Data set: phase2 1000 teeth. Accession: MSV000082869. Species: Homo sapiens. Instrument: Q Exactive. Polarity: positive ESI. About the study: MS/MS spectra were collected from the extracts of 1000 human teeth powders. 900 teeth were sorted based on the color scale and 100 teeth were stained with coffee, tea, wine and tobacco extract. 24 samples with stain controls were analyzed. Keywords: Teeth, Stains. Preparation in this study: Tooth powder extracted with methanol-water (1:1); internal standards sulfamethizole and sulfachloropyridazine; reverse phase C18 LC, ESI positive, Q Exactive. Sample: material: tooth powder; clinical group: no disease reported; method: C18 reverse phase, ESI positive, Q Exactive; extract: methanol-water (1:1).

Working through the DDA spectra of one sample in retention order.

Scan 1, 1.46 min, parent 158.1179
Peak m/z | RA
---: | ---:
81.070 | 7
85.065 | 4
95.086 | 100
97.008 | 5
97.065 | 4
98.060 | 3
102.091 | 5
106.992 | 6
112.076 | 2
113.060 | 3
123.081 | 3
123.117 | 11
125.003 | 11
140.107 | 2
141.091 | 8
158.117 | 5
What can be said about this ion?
The ion is C8H16NO2+.
Peak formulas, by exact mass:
- m/z 81.070 C6H9+ loss of C2H7NO2
- m/z 85.065 C5H9O+ loss of C3H7NO
- m/z 95.086 C7H11+ loss of CH5NO2
- m/z 102.091 C5H12NO+ loss of C3H4O
- m/z 141.091 C8H13O2+ loss of NH3
- m/z 158.117 C8H16NO2+ (precursor)

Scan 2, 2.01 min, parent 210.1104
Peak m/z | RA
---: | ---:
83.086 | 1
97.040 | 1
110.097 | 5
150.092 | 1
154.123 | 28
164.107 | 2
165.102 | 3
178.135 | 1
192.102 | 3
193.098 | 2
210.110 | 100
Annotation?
Likely formula C9H17NO3 ([M+Na]+, ion C9H17NNaO3+). Another ion of the same compound would help confirm this.
Peak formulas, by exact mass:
- m/z 110.097 C7H12N+ loss of C2H5NaO3
- m/z 150.092 C9H12NO+ loss of H5NaO2
- m/z 210.110 C9H17NNaO3+ (precursor)

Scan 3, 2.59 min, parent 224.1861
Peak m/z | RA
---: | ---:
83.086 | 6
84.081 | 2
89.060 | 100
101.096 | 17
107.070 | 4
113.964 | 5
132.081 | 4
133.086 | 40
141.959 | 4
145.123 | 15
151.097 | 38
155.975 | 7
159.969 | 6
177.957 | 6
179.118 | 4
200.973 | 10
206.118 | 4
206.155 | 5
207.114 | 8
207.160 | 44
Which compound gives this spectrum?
Triethylene glycol monobutyl ether, CCCCOCCOCCOCCO; C10H22O4, [M+NH4]+. No standard was run. Likely class: Organooxygen compounds.
Possible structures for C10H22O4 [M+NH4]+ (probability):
- 97% Triethylene glycol monobutyl ether, CCCCOCCOCCOCCO
- 3% something else
Peak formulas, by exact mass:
- m/z 83.086 C6H11+ loss of C4H15NO4
- m/z 89.060 C4H9O2+ loss of C6H17NO2
- m/z 101.096 C6H13O+ loss of C4H13NO3
- m/z 145.123 C8H17O2+ loss of C2H9NO2
- m/z 151.097 C6H15O4+ loss of C4H11N
- m/z 207.160 C10H23O4+ loss of NH3

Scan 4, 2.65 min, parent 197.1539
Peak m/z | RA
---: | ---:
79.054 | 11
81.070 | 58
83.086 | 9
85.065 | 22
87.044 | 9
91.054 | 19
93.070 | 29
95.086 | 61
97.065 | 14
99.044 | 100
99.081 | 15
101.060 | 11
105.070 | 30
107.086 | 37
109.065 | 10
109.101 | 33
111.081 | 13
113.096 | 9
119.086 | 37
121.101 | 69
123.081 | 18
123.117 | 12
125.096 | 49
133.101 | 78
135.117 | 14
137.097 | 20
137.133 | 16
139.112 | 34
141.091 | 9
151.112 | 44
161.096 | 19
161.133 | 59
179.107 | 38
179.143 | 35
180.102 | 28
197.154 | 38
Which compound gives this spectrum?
The ion is C12H21O2+.
Peak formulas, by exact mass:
- m/z 79.054 C6H7+ loss of C6H14O2
- m/z 81.070 C6H9+ loss of C6H12O2
- m/z 83.086 C6H11+ loss of C6H10O2
- m/z 85.065 C5H9O+ loss of C7H12O
- m/z 87.044 C4H7O2+ loss of C8H14
- m/z 91.054 C7H7+ loss of C5H14O2
- m/z 93.070 C7H9+ loss of C5H12O2
- m/z 95.086 C7H11+ loss of C5H10O2
- m/z 97.065 C6H9O+ loss of C6H12O
- m/z 99.044 C5H7O2+ loss of C7H14
- m/z 99.081 C6H11O+ loss of C6H10O
- m/z 101.060 C5H9O2+ loss of C7H12
- m/z 105.070 C8H9+ loss of C4H12O2
- m/z 107.086 C8H11+ loss of C4H10O2
- m/z 109.065 C7H9O+ loss of C5H12O
- m/z 109.101 C8H13+ loss of C4H8O2
- m/z 111.081 C7H11O+ loss of C5H10O
- m/z 113.096 C7H13O+ loss of C5H8O
- m/z 119.086 C9H11+ loss of C3H10O2
- m/z 121.101 C9H13+ loss of C3H8O2
- m/z 123.081 C8H11O+ loss of C4H10O
- m/z 123.117 C9H15+ loss of C3H6O2
- m/z 125.096 C8H13O+ loss of C4H8O
- m/z 133.101 C10H13+ loss of C2H8O2
- m/z 135.117 C10H15+ loss of C2H6O2
- m/z 137.097 C9H13O+ loss of C3H8O
- m/z 137.133 C10H17+ loss of C2H4O2
- m/z 139.112 C9H15O+ loss of C3H6O
- m/z 141.091 C8H13O2+ loss of C4H8
- m/z 151.112 C10H15O+ loss of C2H6O
- m/z 161.133 C12H17+ loss of 2 H2O
- m/z 179.143 C12H19O+ loss of H2O
- m/z 197.154 C12H21O2+ (precursor)

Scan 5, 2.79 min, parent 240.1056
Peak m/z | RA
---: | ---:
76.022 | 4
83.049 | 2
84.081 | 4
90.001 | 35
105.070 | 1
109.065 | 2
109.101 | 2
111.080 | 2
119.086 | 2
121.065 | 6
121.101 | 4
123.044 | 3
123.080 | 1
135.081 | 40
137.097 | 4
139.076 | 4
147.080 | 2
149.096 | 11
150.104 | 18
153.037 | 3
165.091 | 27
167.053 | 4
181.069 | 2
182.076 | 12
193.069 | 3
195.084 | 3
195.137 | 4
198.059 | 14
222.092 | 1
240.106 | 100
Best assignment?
Tentative composition C12H18NO2S+.
Peak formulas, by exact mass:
- m/z 76.022 C2H6NS+ loss of C10H12O2
- m/z 83.049 C5H7O+ loss of C7H11NOS
- m/z 84.081 C5H10N+ loss of C7H8O2S
- m/z 90.001 C2H4NOS+ loss of C10H14O
- m/z 109.065 C7H9O+ loss of C5H9NOS
- m/z 109.101 C8H13+ loss of C4H5NO2S
- m/z 111.080 C7H11O+ loss of C5H7NOS
- m/z 119.086 C9H11+ loss of C3H7NO2S
- m/z 121.065 C8H9O+ loss of C4H9NOS
- m/z 121.101 C9H13+ loss of C3H5NO2S
- m/z 123.044 C7H7O2+ loss of C5H11NS
- m/z 135.081 C9H11O+ loss of C3H7NOS
- m/z 137.097 C9H13O+ loss of C3H5NOS
- m/z 139.076 C8H11O2+ loss of C4H7NS
- m/z 147.080 C10H11O+ loss of C2H7NOS
- m/z 149.096 C10H13O+ loss of C2H5NOS
- m/z 150.104 C10H14O+•
- m/z 153.037 C8H9OS+ loss of C4H9NO
- m/z 165.091 C10H13O2+ loss of C2H5NS
- m/z 167.053 C9H11OS+ loss of C3H7NO
- m/z 181.069 C10H13OS+ loss of C2H5NO
- m/z 182.076 C10H14OS+•
- m/z 193.069 C11H13OS+ loss of CH5NO
- m/z 195.084 C11H15OS+ loss of CH3NO
- m/z 198.059 C9H12NO2S+ loss of C3H6
- m/z 240.106 C12H18NO2S+ (precursor)

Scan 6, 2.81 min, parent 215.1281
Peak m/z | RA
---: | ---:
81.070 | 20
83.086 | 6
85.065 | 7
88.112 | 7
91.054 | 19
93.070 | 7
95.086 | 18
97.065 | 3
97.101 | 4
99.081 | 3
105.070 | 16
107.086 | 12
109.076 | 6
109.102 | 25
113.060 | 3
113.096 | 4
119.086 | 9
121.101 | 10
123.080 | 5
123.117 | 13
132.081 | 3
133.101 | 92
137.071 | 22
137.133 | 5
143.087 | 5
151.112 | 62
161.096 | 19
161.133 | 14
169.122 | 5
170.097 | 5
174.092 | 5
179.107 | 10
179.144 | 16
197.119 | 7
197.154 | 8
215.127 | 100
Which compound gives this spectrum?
Likely formula C11H18O4 ([M+H]+, ion C11H19O4+).
Peak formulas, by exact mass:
- m/z 81.070 C6H9+ loss of C5H10O4
- m/z 83.086 C6H11+ loss of C5H8O4
- m/z 85.065 C5H9O+ loss of C6H10O3
- m/z 91.054 C7H7+ loss of C4H12O4
- m/z 93.070 C7H9+ loss of C4H10O4
- m/z 95.086 C7H11+ loss of C4H8O4
- m/z 97.101 C7H13+ loss of C4H6O4
- m/z 105.070 C8H9+ loss of C3H10O4
- m/z 107.086 C8H11+ loss of C3H8O4
- m/z 109.102 C8H13+ loss of C3H6O4
- m/z 113.096 C7H13O+ loss of C4H6O3
- m/z 119.086 C9H11+ loss of C2H8O4
- m/z 121.101 C9H13+ loss of C2H6O4
- m/z 123.080 C8H11O+ loss of C3H8O3
- m/z 123.117 C9H15+ loss of C2H4O4
- m/z 133.101 C10H13+ loss of CH6O4
- m/z 137.133 C10H17+ loss of CH2O4
- m/z 143.087 C11H11+ loss of H8O4
- m/z 151.112 C10H15O+ loss of CH2O2 + H2O
- m/z 161.096 C11H13O+ loss of 3 H2O
- m/z 169.122 C10H17O2+ loss of CH2O2
- m/z 179.107 C11H15O2+ loss of 2 H2O
- m/z 215.127 C11H19O4+ (precursor)

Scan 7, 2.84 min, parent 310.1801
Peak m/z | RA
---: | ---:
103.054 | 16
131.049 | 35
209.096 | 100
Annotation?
The ion is C20H24NO2+.
Peak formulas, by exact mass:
- m/z 103.054 C8H7+
- m/z 131.049 C9H7O+ loss of C11H17NO
- m/z 209.096 C15H13O+ loss of C5H11NO

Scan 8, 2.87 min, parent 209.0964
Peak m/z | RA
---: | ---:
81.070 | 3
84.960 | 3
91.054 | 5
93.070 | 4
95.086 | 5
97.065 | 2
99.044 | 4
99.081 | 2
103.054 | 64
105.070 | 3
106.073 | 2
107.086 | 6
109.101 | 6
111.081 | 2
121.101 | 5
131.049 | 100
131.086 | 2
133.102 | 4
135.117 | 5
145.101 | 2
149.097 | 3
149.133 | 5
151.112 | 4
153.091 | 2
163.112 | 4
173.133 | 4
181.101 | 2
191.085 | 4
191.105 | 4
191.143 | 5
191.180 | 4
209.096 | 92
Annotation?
The ion is C15H13O+. Possibly an in-source product of 7.
Peak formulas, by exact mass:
- m/z 91.054 C7H7+ loss of C8H6O
- m/z 103.054 C8H7+ loss of C7H6O
- m/z 131.049 C9H7O+ loss of C6H6
- m/z 209.096 C15H13O+ (precursor)

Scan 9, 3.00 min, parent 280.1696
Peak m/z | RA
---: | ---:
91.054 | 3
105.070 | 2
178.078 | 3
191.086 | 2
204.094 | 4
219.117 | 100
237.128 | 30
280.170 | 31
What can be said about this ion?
The ion is C19H22NO+.
Peak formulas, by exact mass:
- m/z 219.117 C17H15+ loss of C2H7NO
- m/z 237.128 C17H17O+ loss of C2H5N
- m/z 280.170 C19H22NO+ (precursor)

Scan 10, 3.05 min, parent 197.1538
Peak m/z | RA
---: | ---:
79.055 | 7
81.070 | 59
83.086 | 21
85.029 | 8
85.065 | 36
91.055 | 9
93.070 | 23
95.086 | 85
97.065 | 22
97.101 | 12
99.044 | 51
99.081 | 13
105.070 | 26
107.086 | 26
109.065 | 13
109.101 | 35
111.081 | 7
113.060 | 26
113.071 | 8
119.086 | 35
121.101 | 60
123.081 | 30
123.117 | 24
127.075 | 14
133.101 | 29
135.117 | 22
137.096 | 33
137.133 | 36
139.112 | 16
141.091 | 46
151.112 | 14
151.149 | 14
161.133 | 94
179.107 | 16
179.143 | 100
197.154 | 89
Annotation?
The ion is C12H21O2+.
Peak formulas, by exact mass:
- m/z 79.055 C6H7+ loss of C6H14O2
- m/z 81.070 C6H9+ loss of C6H12O2
- m/z 83.086 C6H11+ loss of C6H10O2
- m/z 85.029 C4H5O2+ loss of C8H16
- m/z 85.065 C5H9O+ loss of C7H12O
- m/z 91.055 C7H7+ loss of C5H14O2
- m/z 93.070 C7H9+ loss of C5H12O2
- m/z 95.086 C7H11+ loss of C5H10O2
- m/z 97.065 C6H9O+ loss of C6H12O
- m/z 97.101 C7H13+ loss of C5H8O2
- m/z 99.044 C5H7O2+ loss of C7H14
- m/z 99.081 C6H11O+ loss of C6H10O
- m/z 105.070 C8H9+ loss of C4H12O2
- m/z 107.086 C8H11+ loss of C4H10O2
- m/z 109.065 C7H9O+ loss of C5H12O
- m/z 109.101 C8H13+ loss of C4H8O2
- m/z 111.081 C7H11O+ loss of C5H10O
- m/z 113.060 C6H9O2+ loss of C6H12
- m/z 119.086 C9H11+ loss of C3H10O2
- m/z 121.101 C9H13+ loss of C3H8O2
- m/z 123.081 C8H11O+ loss of C4H10O
- m/z 123.117 C9H15+ loss of C3H6O2
- m/z 127.075 C7H11O2+ loss of C5H10
- m/z 133.101 C10H13+ loss of C2H8O2
- m/z 135.117 C10H15+ loss of C2H6O2
- m/z 137.096 C9H13O+ loss of C3H8O
- m/z 137.133 C10H17+ loss of C2H4O2
- m/z 139.112 C9H15O+ loss of C3H6O
- m/z 141.091 C8H13O2+ loss of C4H8
- m/z 151.112 C10H15O+ loss of C2H6O
- m/z 151.149 C11H19+ loss of CH2O2
- m/z 161.133 C12H17+ loss of 2 H2O
- m/z 179.143 C12H19O+ loss of H2O
- m/z 197.154 C12H21O2+ (precursor)

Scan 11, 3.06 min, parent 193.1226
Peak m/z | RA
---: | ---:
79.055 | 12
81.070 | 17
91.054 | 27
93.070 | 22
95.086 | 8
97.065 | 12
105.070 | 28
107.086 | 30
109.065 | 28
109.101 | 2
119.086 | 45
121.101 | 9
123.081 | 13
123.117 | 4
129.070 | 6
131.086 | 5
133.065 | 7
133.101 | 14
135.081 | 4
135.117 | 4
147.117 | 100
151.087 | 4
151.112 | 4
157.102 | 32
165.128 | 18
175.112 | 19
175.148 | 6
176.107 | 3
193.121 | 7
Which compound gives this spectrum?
The ion is C12H17O2+.
Peak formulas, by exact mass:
- m/z 79.055 C6H7+ loss of C6H10O2
- m/z 81.070 C6H9+ loss of C6H8O2
- m/z 91.054 C7H7+ loss of C5H10O2
- m/z 93.070 C7H9+ loss of C5H8O2
- m/z 95.086 C7H11+ loss of C5H6O2
- m/z 97.065 C6H9O+ loss of C6H8O
- m/z 105.070 C8H9+ loss of C4H8O2
- m/z 107.086 C8H11+ loss of C4H6O2
- m/z 109.065 C7H9O+ loss of C5H8O
- m/z 119.086 C9H11+ loss of C3H6O2
- m/z 121.101 C9H13+ loss of C3H4O2
- m/z 123.081 C8H11O+ loss of C4H6O
- m/z 123.117 C9H15+ loss of C3H2O2
- m/z 129.070 C10H9+ loss of C2H8O2
- m/z 131.086 C10H11+ loss of C2H6O2
- m/z 133.065 C9H9O+ loss of C3H8O
- m/z 133.101 C10H13+ loss of C2H4O2
- m/z 135.117 C10H15+ loss of C2H2O2
- m/z 147.117 C11H15+ loss of CH2O2
- m/z 157.102 C12H13+ loss of 2 H2O
- m/z 165.128 C11H17O+ loss of CO
- m/z 175.112 C12H15O+ loss of H2O
- m/z 193.121 C12H17O2+ (precursor)

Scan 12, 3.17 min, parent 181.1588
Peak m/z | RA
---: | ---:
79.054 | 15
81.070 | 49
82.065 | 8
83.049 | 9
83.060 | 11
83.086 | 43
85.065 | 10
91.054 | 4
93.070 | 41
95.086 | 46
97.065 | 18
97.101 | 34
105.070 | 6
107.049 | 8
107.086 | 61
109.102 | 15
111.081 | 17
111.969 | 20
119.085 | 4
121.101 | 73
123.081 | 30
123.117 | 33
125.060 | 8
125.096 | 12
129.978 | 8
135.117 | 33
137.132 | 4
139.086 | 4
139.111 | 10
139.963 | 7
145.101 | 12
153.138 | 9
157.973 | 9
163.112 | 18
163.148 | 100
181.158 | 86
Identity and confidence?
The ion is C12H21O+.
Peak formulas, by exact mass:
- m/z 79.054 C6H7+ loss of C6H14O
- m/z 81.070 C6H9+ loss of C6H12O
- m/z 83.049 C5H7O+ loss of C7H14
- m/z 83.086 C6H11+ loss of C6H10O
- m/z 85.065 C5H9O+ loss of C7H12
- m/z 91.054 C7H7+ loss of C5H14O
- m/z 93.070 C7H9+ loss of C5H12O
- m/z 95.086 C7H11+ loss of C5H10O
- m/z 97.065 C6H9O+ loss of C6H12
- m/z 97.101 C7H13+ loss of C5H8O
- m/z 107.086 C8H11+ loss of C4H10O
- m/z 109.102 C8H13+ loss of C4H8O
- m/z 111.081 C7H11O+ loss of C5H10
- m/z 121.101 C9H13+ loss of C3H8O
- m/z 123.081 C8H11O+ loss of C4H10
- m/z 123.117 C9H15+ loss of C3H6O
- m/z 125.096 C8H13O+ loss of C4H8
- m/z 135.117 C10H15+ loss of C2H6O
- m/z 137.132 C10H17+ loss of C2H4O
- m/z 139.111 C9H15O+ loss of C3H6
- m/z 163.148 C12H19+ loss of H2O
- m/z 181.158 C12H21O+ (precursor)

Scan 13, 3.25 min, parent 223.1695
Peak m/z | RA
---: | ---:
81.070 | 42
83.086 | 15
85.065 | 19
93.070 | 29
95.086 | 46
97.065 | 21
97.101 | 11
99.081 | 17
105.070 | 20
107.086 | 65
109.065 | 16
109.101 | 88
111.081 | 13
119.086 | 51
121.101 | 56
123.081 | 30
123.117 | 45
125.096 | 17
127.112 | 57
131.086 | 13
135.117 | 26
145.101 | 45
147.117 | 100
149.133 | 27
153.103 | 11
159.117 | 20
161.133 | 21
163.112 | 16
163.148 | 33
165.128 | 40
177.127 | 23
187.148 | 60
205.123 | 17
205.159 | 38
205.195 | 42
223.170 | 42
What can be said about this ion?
The ion is C14H23O2+.
Peak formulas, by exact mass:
- m/z 81.070 C6H9+ loss of C8H14O2
- m/z 83.086 C6H11+ loss of C8H12O2
- m/z 85.065 C5H9O+ loss of C9H14O
- m/z 93.070 C7H9+ loss of C7H14O2
- m/z 95.086 C7H11+ loss of C7H12O2
- m/z 97.065 C6H9O+ loss of C8H14O
- m/z 97.101 C7H13+ loss of C7H10O2
- m/z 99.081 C6H11O+ loss of C8H12O
- m/z 105.070 C8H9+ loss of C6H14O2
- m/z 107.086 C8H11+ loss of C6H12O2
- m/z 109.065 C7H9O+ loss of C7H14O
- m/z 109.101 C8H13+ loss of C6H10O2
- m/z 111.081 C7H11O+ loss of C7H12O
- m/z 119.086 C9H11+ loss of C5H12O2
- m/z 121.101 C9H13+ loss of C5H10O2
- m/z 123.081 C8H11O+ loss of C6H12O
- m/z 123.117 C9H15+ loss of C5H8O2
- m/z 125.096 C8H13O+ loss of C6H10O
- m/z 127.112 C8H15O+ loss of C6H8O
- m/z 135.117 C10H15+ loss of C4H8O2
- m/z 145.101 C11H13+ loss of C3H10O2
- m/z 147.117 C11H15+ loss of C3H8O2
- m/z 149.133 C11H17+ loss of C3H6O2
- m/z 159.117 C12H15+ loss of C2H8O2
- m/z 161.133 C12H17+ loss of C2H6O2
- m/z 163.112 C11H15O+ loss of C3H8O
- m/z 163.148 C12H19+ loss of C2H4O2
- m/z 165.128 C11H17O+ loss of C3H6O
- m/z 177.127 C12H17O+ loss of C2H6O
- m/z 187.148 C14H19+ loss of 2 H2O
- m/z 205.159 C14H21O+ loss of H2O
- m/z 223.170 C14H23O2+ (precursor)

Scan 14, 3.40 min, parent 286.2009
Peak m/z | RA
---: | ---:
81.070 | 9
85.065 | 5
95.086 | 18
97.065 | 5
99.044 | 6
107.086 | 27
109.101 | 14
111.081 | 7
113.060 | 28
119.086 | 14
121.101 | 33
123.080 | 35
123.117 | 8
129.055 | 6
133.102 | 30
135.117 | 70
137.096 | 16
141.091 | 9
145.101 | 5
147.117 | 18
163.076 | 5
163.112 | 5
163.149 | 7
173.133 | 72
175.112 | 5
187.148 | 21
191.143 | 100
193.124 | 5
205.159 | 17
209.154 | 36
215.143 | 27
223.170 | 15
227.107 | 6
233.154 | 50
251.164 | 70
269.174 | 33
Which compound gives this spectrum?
The ion is C15H28NO4+.
Peak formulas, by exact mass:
- m/z 81.070 C6H9+
- m/z 85.065 C5H9O+
- m/z 95.086 C7H11+ loss of C8H17NO4
- m/z 97.065 C6H9O+ loss of C9H19NO3
- m/z 99.044 C5H7O2+ loss of C10H21NO2
- m/z 107.086 C8H11+ loss of C7H17NO4
- m/z 109.101 C8H13+ loss of C7H15NO4
- m/z 111.081 C7H11O+ loss of C8H17NO3
- m/z 113.060 C6H9O2+ loss of C9H19NO2
- m/z 119.086 C9H11+ loss of C6H17NO4
- m/z 121.101 C9H13+ loss of C6H15NO4
- m/z 123.080 C8H11O+ loss of C7H17NO3
- m/z 123.117 C9H15+ loss of C6H13NO4
- m/z 129.055 C6H9O3+ loss of C9H19NO
- m/z 133.102 C10H13+ loss of C5H15NO4
- m/z 135.117 C10H15+ loss of C5H13NO4
- m/z 137.096 C9H13O+ loss of C6H15NO3
- m/z 141.091 C8H13O2+ loss of C7H15NO2
- m/z 145.101 C11H13+ loss of C4H15NO4
- m/z 147.117 C11H15+ loss of C4H13NO4
- m/z 163.149 C12H19+ loss of C3H9NO4
- m/z 173.133 C13H17+ loss of C2H11NO4
- m/z 175.112 C12H15O+ loss of C3H13NO3
- m/z 187.148 C14H19+ loss of CH9NO4
- m/z 191.143 C13H19O+ loss of C2H9NO3
- m/z 205.159 C14H21O+ loss of CH7NO3
- m/z 209.154 C13H21O2+ loss of C2H7NO2
- m/z 215.143 C15H19O+ loss of H9NO3
- m/z 223.170 C14H23O2+ loss of CH5NO2
- m/z 233.154 C15H21O2+ loss of 2 H2O + NH3
- m/z 251.164 C15H23O3+ loss of H2O + NH3
- m/z 269.174 C15H25O4+ loss of NH3

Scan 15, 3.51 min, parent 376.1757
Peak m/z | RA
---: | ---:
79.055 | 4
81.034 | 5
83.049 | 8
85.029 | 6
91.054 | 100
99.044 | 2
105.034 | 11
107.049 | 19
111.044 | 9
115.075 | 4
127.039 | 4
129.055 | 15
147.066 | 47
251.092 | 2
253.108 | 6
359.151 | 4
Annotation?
Likely formula C20H22O6 ([M+NH4]+, ion C20H26NO6+).
Possible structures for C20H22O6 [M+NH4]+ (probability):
- 15% OCC(O)C1OC(c2ccccc2)OC2COC(c3ccccc3)OC21
- 9% OCC1OC(c2ccccc2)OC2C(CO)OC(c3ccccc3)OC12
- 6% OCC1OC(c2ccccc2)OCC(O)C2OC(c3ccccc3)OC12
- 5% OC1COC(c2ccccc2)OCC2OC(c3ccccc3)OC2C1O
- 5% OC1COC(c2ccccc2)OC(C2COC(c3ccccc3)O2)C1O
- 60% something else
Peak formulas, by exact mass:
- m/z 81.034 C5H5O+
- m/z 83.049 C5H7O+
- m/z 85.029 C4H5O2+
- m/z 91.054 C7H7+
- m/z 105.034 C7H5O+
- m/z 107.049 C7H7O+
- m/z 111.044 C6H7O2+
- m/z 115.075 C6H11O2+
- m/z 129.055 C6H9O3+
- m/z 147.066 C6H11O4+
- m/z 253.108 C13H17O5+ loss of C7H9NO

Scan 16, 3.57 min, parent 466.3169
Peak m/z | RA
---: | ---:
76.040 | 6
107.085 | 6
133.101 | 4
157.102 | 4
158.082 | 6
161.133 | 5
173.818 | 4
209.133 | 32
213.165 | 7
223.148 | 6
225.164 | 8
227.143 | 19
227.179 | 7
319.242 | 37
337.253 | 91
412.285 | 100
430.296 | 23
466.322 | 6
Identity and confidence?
C26H43NO6, seen as [M+H]+. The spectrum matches glycocholic acid, CC(CCC(O)=NCC(=O)O)C1CCC2C3C(O)CC4CC(O)CCC4(C)C3CC(O)C12C (MSI level 2).
Peak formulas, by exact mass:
- m/z 76.040 C2H6NO2+
- m/z 158.082 C7H12NO3+
- m/z 209.133 C16H17+
- m/z 213.165 C16H21+
- m/z 227.143 C16H19O+
- m/z 227.179 C17H23+
- m/z 319.242 C24H31+ loss of C2H13NO6
- m/z 337.253 C24H33O+ loss of C2H11NO5
- m/z 412.285 C26H38NO3+ loss of 3 H2O
- m/z 430.296 C26H40NO4+ loss of 2 H2O
- m/z 466.322 C26H44NO6+ (precursor)

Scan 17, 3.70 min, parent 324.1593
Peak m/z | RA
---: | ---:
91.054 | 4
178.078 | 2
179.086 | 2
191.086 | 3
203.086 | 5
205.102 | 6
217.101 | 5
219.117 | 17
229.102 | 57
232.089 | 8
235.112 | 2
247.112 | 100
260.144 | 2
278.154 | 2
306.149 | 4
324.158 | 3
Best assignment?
The ion is C20H22NO3+.
Peak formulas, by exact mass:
- m/z 203.086 C16H11+ loss of C4H11NO3
- m/z 205.102 C16H13+ loss of C4H9NO3
- m/z 217.101 C17H13+ loss of C3H9NO3
- m/z 219.117 C17H15+ loss of C3H7NO3
- m/z 229.102 C18H13+ loss of C2H9NO3
- m/z 247.112 C18H15O+ loss of C2H7NO2
- m/z 306.149 C20H20NO2+ loss of H2O
- m/z 324.158 C20H22NO3+ (precursor)

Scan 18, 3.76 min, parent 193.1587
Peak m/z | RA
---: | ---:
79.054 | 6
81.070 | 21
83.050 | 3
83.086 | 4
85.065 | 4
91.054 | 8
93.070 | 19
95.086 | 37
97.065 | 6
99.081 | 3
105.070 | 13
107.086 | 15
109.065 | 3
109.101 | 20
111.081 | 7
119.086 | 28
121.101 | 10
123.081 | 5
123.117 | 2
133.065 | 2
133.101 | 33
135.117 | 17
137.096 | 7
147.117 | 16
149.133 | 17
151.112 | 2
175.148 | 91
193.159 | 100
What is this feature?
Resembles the [M+H-H2O]+ spectrum of FA 14:1 (m/z 209.1900); the precursor differs by -CH4. Ion formula C13H21O+. Treat the relationship as a lead only.
Peak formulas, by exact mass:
- m/z 79.054 C6H7+ loss of C7H14O
- m/z 81.070 C6H9+ loss of C7H12O
- m/z 83.050 C5H7O+ loss of C8H14
- m/z 83.086 C6H11+ loss of C7H10O
- m/z 85.065 C5H9O+ loss of C8H12
- m/z 91.054 C7H7+ loss of C6H14O
- m/z 93.070 C7H9+ loss of C6H12O
- m/z 95.086 C7H11+ loss of C6H10O
- m/z 97.065 C6H9O+ loss of C7H12
- m/z 99.081 C6H11O+ loss of C7H10
- m/z 105.070 C8H9+ loss of C5H12O
- m/z 107.086 C8H11+ loss of C5H10O
- m/z 109.065 C7H9O+ loss of C6H12
- m/z 109.101 C8H13+ loss of C5H8O
- m/z 111.081 C7H11O+ loss of C6H10
- m/z 119.086 C9H11+ loss of C4H10O
- m/z 121.101 C9H13+ loss of C4H8O
- m/z 123.081 C8H11O+ loss of C5H10
- m/z 123.117 C9H15+ loss of C4H6O
- m/z 133.101 C10H13+ loss of C3H8O
- m/z 135.117 C10H15+ loss of C3H6O
- m/z 137.096 C9H13O+ loss of C4H8
- m/z 147.117 C11H15+ loss of C2H6O
- m/z 149.133 C11H17+ loss of C2H4O
- m/z 175.148 C13H19+ loss of H2O
- m/z 193.159 C13H21O+ (precursor)
